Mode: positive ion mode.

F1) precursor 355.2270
105.0704:3 145.1019:2 159.1170:2 167.1076:3 182.0939:37[C10H14O3+•] 195.1017:87[C11H15O3+] 209.1178:5[C12H17O3+] 210.1252:77[C12H18O3+•] 308.8989:2 355.2269:100[C23H31O3+ precursor]
Annotation?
Ion formula probably C23H31O3+. (p = 0.71). Observed at 7.1 min.

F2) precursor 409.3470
95.0860:58[C7H11+] 107.0859:44[C8H11+] 109.1015:47[C8H13+] 121.1014:43[C9H13+] 149.1326:47[C11H17+] 163.1481:68[C12H19+] 175.1482:84[C13H19+] 189.1640:46[C14H21+] 203.1796:56[C15H23+] 409.3470:100[C29H45O+ precursor]
What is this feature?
Level 3: related to the [M+H-H2O]+ ion of methyl betulonate, C=C(C)C1CCC2(C(=O)OC)CCC3(C)C(CCC4C5(C)CCC(=O)C(C)(C)C5CCC43C)C12, with -C2H2O (-42.0106 Da). Ion formula C29H45O+. Treat the relationship as a lead only. Observed at 9.5 min.

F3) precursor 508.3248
84.0451:7[C4H6NO+] 107.0859:5[C8H11+] 135.1169:11[C10H15+] 264.2687:33[C18H34N+] 265.2531:5[C18H33O+] 306.2792:12[C20H36NO+] 388.2822:14[C22H39NNaO3+] 426.3208:7 448.3035:95[C24H43NNaO5+] 508.3246:100[C26H47NNaO7+ precursor]
What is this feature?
C26H47NNaO7+; most likely C26H47NO7 as [M+Na]+. No structure assigned. (p = 0.95). Observed at 9.0 min.
Structure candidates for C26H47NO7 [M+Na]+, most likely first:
- [(2S,3S,4R)-2-acetamido-3,4-diacetyloxyoctadecyl] acetate, CCCCCCCCCCCCCCC(OC(C)=O)C(OC(C)=O)C(COC(C)=O)NC(C)=O (0.33)
- CC(=O)NC(COC(C)=O)C(OC(C)=O)C(CCCCCCCCCCCC(C)C)OC(C)=O (in silico) (0.07)
- [(2R,3R,6S)-2-acetamido-3,6-diacetyloxyoctadecyl] acetate, CCCCCCCCCCCCC(CCC(OC(C)=O)C(COC(C)=O)NC(C)=O)OC(C)=O (0.05)
- something else (0.55)

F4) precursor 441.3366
95.0861:36[C7H11+] 107.0857:9[C8H11+] 109.1016:11[C8H13+] 119.0858:8[C9H11+] 121.1013:9[C9H13+] 133.1013:9[C10H13+] 175.1481:8[C13H19+] 405.3155:18[C29H41O+] 423.3257:56[C29H43O2+] 441.3367:100[C29H45O3+ precursor]
Identity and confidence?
Ion formula C29H45O3+; adduct and structure open. (p = 1.00). Observed at 7.2 min.

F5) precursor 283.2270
81.0706:50[C6H9+] 93.0703:22[C7H9+] 95.0860:70[C7H11+] 97.0654:39[C6H9O+] 107.0858:19[C8H11+] 109.1017:49[C8H13+] 121.1014:27[C9H13+] 123.1172:16[C9H15+] 135.1172:25[C10H15+] 251.2006:100[C16H27O2+]
What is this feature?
Ion formula C17H31O3+; adduct and structure open. (p = 0.99). Observed at 7.3 min.

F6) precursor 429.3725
81.0703:9[C6H9+] 95.0860:11[C7H11+] 109.1016:6[C8H13+] 123.1175:4[C9H15+] 133.1012:4[C10H13+] 159.1169:5[C12H15+] 175.1116:7[C12H15O+] 393.3512:8[C29H45+] 411.3629:11[C29H47O+] 429.3730:100[C29H49O2+ precursor]
Best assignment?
C29H49O2+; most likely C29H48O2 as [M+H]+. No structure assigned. (p = 0.86). Observed at 11.0 min.
Structure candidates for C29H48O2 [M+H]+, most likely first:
- CCC(CCC(C)C1CCC2C3C(=O)C=C4CC(O)CCC4(C)C3CCC12C)C(C)C (0.24)
- 6alpha-hydroxystigmast-4-en-3-one, CCC(CCC(C)C1CCC2C3CC(O)C4=CC(=O)CCC4(C)C3CCC12C)C(C)C (0.10)
- CCC(CCC(C)C1CCC2C3C(C=O)=C4CC(O)CCC4(C)C3CCC12C)C(C)C (0.05)
- something else (0.61)

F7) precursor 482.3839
81.0705:27[C6H9+] 93.0705:13[C7H9+] 98.0970:28[C6H12N+] 107.0860:52[C8H11+] 109.1016:83[C8H13+] 111.0809:17[C7H11O+] 123.1171:64[C9H15+] 151.1117:12[C10H15O+] 169.1223:21[C10H17O2+] 482.3842:100[C28H52NO5+ precursor]
What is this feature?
Ion formula probably C28H52NO5+. This ion alone may not settle the call. (p = 0.75). Observed at 9.7 min.

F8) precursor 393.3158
95.0861:9[C7H11+] 149.1321:9[C11H17+] 163.1485:9[C12H19+] 187.1478:9[C14H19+] 213.1640:11[C16H21+] 215.1791:12[C16H23+] 227.1797:10[C17H23+] 241.1949:15[C18H25+] 255.2109:10[C19H27+] 393.3154:100[C28H41O+ precursor]
Which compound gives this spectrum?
Ion formula C28H41O+; adduct and structure open. (p = 0.94). Observed at 7.7 min.

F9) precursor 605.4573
95.0861:8[C7H11+] 133.1018:6[C10H13+] 177.1640:5[C13H21+] 189.1276:6[C13H17O+] 293.2260:11[C22H29+] 311.2372:33[C22H31O+] 551.4253:9[C40H55O+] 569.4357:100[C40H57O2+] 587.4478:11[C40H59O3+] 605.4620:9[C40H61O4+ precursor]
Best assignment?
Ion formula C40H61O4+; adduct and structure open. (p = 1.00). Observed at 10.9 min.

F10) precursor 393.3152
95.0861:10[C7H11+] 149.1325:9[C11H17+] 163.1482:11[C12H19+] 173.1326:10[C13H17+] 187.1480:11[C14H19+] 213.1638:21[C16H21+] 215.1795:14[C16H23+] 241.1949:13[C18H25+] 255.2109:11[C19H27+] 393.3153:100[C28H41O+ precursor]
What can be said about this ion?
Ion formula C28H41O+; adduct and structure open. (p = 0.94). Observed at 7.0 min.

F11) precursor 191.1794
93.0704:22[C7H9+] 95.0861:61[C7H11+] 107.0859:27[C8H11+] 109.1011:21[C8H13+] 121.1015:52[C9H13+] 135.1168:43[C10H15+] 148.0875:13 149.0823:25 150.0661:12 191.1795:100[C14H23+ precursor]
Identity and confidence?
Ion formula C14H23+; adduct and structure open. (p = 1.00). Observed at 9.8 min.

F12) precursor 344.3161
81.0704:3 92.0712:100[C3H10NO2+] 95.0861:5[C7H11+] 102.8711:2 265.0023:2 269.0046:3 326.3055:87[C20H40NO2+] 327.2906:4 344.3163:13[C20H42NO3+ precursor]
Which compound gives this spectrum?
C20H42NO3+; most likely C20H41NO3 as [M+H]+. No structure assigned. (p = 0.98). Observed at 7.2 min.

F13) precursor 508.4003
81.0705:26[C6H9+] 93.0704:31[C7H9+] 95.0496:8[C6H7O+] 95.0861:12[C7H11+] 107.0859:35[C8H11+] 109.0651:13[C7H9O+] 109.1017:15[C8H13+] 123.1170:13[C9H15+] 133.1014:7[C10H13+] 135.1170:100[C10H15+]
Identity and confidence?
Ion formula probably C30H54NO5+. (p = 0.87). Observed at 8.5 min.

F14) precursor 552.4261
81.0705:74[C6H9+] 93.0705:57[C7H9+] 95.0497:18[C6H7O+] 107.0859:78[C8H11+] 109.0653:37[C7H9O+] 109.1016:26[C8H13+] 123.1171:44[C9H15+] 133.1016:18[C10H13+] 135.1169:100[C10H15+] 151.1118:27[C10H15O+]
What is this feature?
Ion formula probably C32H58NO6+. (p = 0.67). Observed at 8.6 min.

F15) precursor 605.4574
93.0704:100[C7H9+] 121.1013:9[C9H13+] 133.1016:10[C10H13+] 135.1173:22[C10H15+] 147.1169:9[C11H15+] 159.1173:18[C12H15+] 231.1742:10[C16H23O+] 311.2370:50[C22H31O+] 435.3273:10[C30H43O2+] 453.3359:12[C30H45O3+]
Identity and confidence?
Ion formula C40H61O4+; adduct and structure open. (p = 0.94). Observed at 9.7 min.

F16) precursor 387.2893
93.0705:27[C7H9+] 105.0703:7[C8H9+] 107.0860:24[C8H11+] 109.1016:10[C8H13+] 119.0858:11[C9H11+] 121.1014:100[C9H13+] 135.1169:46[C10H15+] 147.1169:16[C11H15+] 189.1639:84[C14H21+] 235.1693:49[C15H23O2+]
What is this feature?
Ion formula probably C25H39O3+. (p = 0.63). Observed at 7.9 min.

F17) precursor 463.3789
81.0708:14[C6H9+] 83.0862:16[C6H11+] 127.0756:55[C7H11O2+] 139.0754:100[C8H11O2+] 177.0916:13[C11H13O2+] 319.3007:14[C22H39O+] 347.3310:28[C24H43O+] 417.3744:28[C28H49O2+] 445.3676:60[C29H49O3+] 463.3794:51[C29H51O4+ precursor]
What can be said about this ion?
Ion formula C29H51O4+; adduct and structure open. (p = 0.99). Observed at 10.7 min.

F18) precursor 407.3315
81.0705:22[C6H9+] 95.0861:19[C7H11+] 107.0859:14[C8H11+] 147.1170:21[C11H15+] 149.1326:37[C11H17+] 163.1482:70[C12H19+] 215.1803:12[C16H23+] 257.1904:15[C18H25O+] 283.2059:41[C20H27O+] 407.3313:100[C29H43O+ precursor]
Identity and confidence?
Ion formula C29H43O+; adduct and structure open. (p = 0.94). Observed at 8.4 min.

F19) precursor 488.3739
95.0861:43[C7H11+] 109.1016:24[C8H13+] 121.1015:24[C9H13+] 161.1326:27[C12H17+] 173.1327:23[C13H17+] 175.1481:22[C13H19+] 187.1482:39[C14H19+] 199.1483:34[C15H19+] 435.3260:100[C30H43O2+] 453.3366:80[C30H45O3+]
Identity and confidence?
Ion formula C30H50NO4+; adduct and structure open. (p = 1.00). Observed at 7.3 min.

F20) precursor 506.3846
81.0706:47[C6H9+] 93.0706:44[C7H9+] 95.0498:20[C6H7O+] 107.0861:47[C8H11+] 109.0652:38[C7H9O+] 109.1016:100[C8H13+] 123.1170:45[C9H15+] 133.1011:39[C10H13+] 135.1168:58[C10H15+] 151.1118:87[C10H15O+]
Annotation?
Ion formula C30H52NO5+; adduct and structure open. Class: Prenol lipids. (p = 0.99). Observed at 9.0 min.

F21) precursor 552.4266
81.0706:49[C6H9+] 93.0704:39[C7H9+] 95.0498:16[C6H7O+] 95.0860:14[C7H11+] 107.0860:60[C8H11+] 109.0654:37[C7H9O+] 109.1015:29[C8H13+] 123.1171:27[C9H15+] 135.1170:100[C10H15+] 151.1120:23[C10H15O+]
Identity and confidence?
Ion formula probably C32H58NO6+. (p = 0.67). Observed at 9.3 min.

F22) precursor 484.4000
81.0705:28[C6H9+] 93.0705:12[C7H9+] 98.0970:26[C6H12N+] 107.0860:44[C8H11+] 109.1016:78[C8H13+] 111.0808:16[C7H11O+] 123.1171:61[C9H15+] 151.1118:14[C10H15O+] 169.1226:22[C10H17O2+] 484.4000:100[C28H54NO5+ precursor]
Identity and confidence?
C28H54NO5+; most likely C28H53NO5 as [M+H]+. No structure assigned. Class: Fatty Acyls. (p = 0.73). Observed at 10.3 min.

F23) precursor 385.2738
81.0704:16[C6H9+] 91.0548:15[C7H7+] 105.0703:15[C8H9+] 119.0856:18[C9H11+] 133.1015:16[C10H13+] 147.1168:16[C11H15+] 189.1637:38[C14H21+] 219.1383:33[C14H19O2+] 233.1537:100[C15H21O2+] 234.1620:22[C15H22O2+•]
What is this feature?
Ion formula probably C25H37O3+. (p = 0.58). Observed at 9.7 min.

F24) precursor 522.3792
81.0705:48[C6H9+] 93.0704:45[C7H9+] 97.0653:34[C6H9O+] 107.0860:54[C8H11+] 109.0652:74[C7H9O+] 109.1016:100[C8H13+] 123.1171:27[C9H15+] 125.0964:26[C8H13O+] 135.1169:54[C10H15+] 151.1118:60[C10H15O+]
What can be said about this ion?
Ion formula probably C30H52NO6+. (p = 0.70). Observed at 9.4 min.

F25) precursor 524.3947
81.0705:51[C6H9+] 93.0704:43[C7H9+] 95.0497:15[C6H7O+] 95.0860:12[C7H11+] 107.0859:51[C8H11+] 109.0652:27[C7H9O+] 109.1015:19[C8H13+] 123.1171:18[C9H15+] 135.1170:100[C10H15+] 151.1118:12[C10H15O+]
Which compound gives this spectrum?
Ion formula probably C30H54NO6+. (p = 0.79). Observed at 8.5 min.

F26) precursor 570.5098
81.0705:22[C6H9+] 83.0862:10[C6H11+] 95.0860:36[C7H11+] 99.0809:15[C6H11O+] 109.1017:19[C8H13+] 121.1017:18[C9H13+] 135.1168:17[C10H15+] 485.4351:18[C33H57O2+] 503.4463:32[C33H59O3+] 521.4568:100[C33H61O4+]
Which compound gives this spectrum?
C34H68NO5+; most likely C34H64O5 as [M+NH4]+. No structure assigned. (p = 0.98). Observed at 9.5 min.

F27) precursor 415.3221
95.0861:51[C7H11+] 107.0859:39[C8H11+] 119.0858:100[C9H11+] 133.1011:40[C10H13+] 135.1172:45[C10H15+] 147.1173:40[C11H15+] 159.1171:37[C12H15+] 189.1641:61[C14H21+] 201.1643:48[C15H21+] 397.3113:56[C27H41O2+]
What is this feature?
Ion formula C27H43O3+; adduct and structure open. (p = 0.97). Observed at 7.9 min.

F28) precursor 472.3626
84.0450:9[C4H6NO+] 93.0704:9[C7H9+] 292.2999:100[C20H38N+] 293.2839:40[C20H37O+] 310.3104:45[C20H40NO+] 334.3105:16[C22H40NO+] 352.3211:23[C22H42NO2+] 370.3317:10[C22H44NO3+] 412.3423:62[C24H46NO4+] 454.3510:8
Best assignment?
C26H50NO6+; most likely C26H49NO6 as [M+H]+. No structure assigned. Class: Carboxylic acids and derivatives. (p = 0.91). Observed at 9.3 min.

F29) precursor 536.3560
84.0450:6[C4H6NO+] 93.0704:3 292.2999:31[C20H38N+] 293.2838:4[C20H37O+] 334.3106:10[C22H40NO+] 352.3216:4[C22H42NO2+] 416.3135:13[C24H43NNaO3+] 454.3524:6 476.3348:92[C26H47NNaO5+] 536.3561:100[C28H51NNaO7+ precursor]
Identity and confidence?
C28H51NNaO7+; most likely C28H51NO7 as [M+Na]+. No structure assigned. This ion alone may not settle the call. (p = 0.92). Observed at 10.0 min.

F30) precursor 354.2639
81.0705:29[C6H9+] 83.0861:30[C6H11+] 93.0704:32[C7H9+] 97.1017:27[C7H13+] 107.0859:100[C8H11+] 109.1015:40[C8H13+] 121.1014:79[C9H13+] 123.1171:93[C9H15+] 125.0963:30[C8H13O+] 137.0962:57[C9H13O+]
What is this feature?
Ion formula C20H36NO4+; adduct and structure open. (p = 1.00). Observed at 7.4 min.

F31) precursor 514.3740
84.0450:15[C4H6NO+] 93.0704:6[C7H9+] 292.2998:100[C20H38N+] 293.2838:23[C20H37O+] 310.3104:22[C20H40NO+] 334.3104:23[C22H40NO+] 352.3211:13[C22H42NO2+] 394.3317:9[C24H44NO3+] 412.3423:9[C24H46NO4+] 454.3528:40[C26H48NO5+]
What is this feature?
C28H52NO7+; most likely C28H51NO7 as [M+H]+. No structure assigned. Class: Carboxylic acids and derivatives. (p = 0.99). Observed at 10.0 min.
Structure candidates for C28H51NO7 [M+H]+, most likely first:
- CCCCCCCCCCCCCCCCC(OC(C)=O)C(OC(C)=O)C(COC(C)=O)NC(C)=O (in silico) (0.17)
- something else (0.83)

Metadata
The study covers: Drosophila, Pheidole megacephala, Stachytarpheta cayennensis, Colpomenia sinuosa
Acquired on: Q Exactive
Latitude and longitude as deposited: 21.64 N, 158.06 W
Extract: methanol-water (7:3)
Method: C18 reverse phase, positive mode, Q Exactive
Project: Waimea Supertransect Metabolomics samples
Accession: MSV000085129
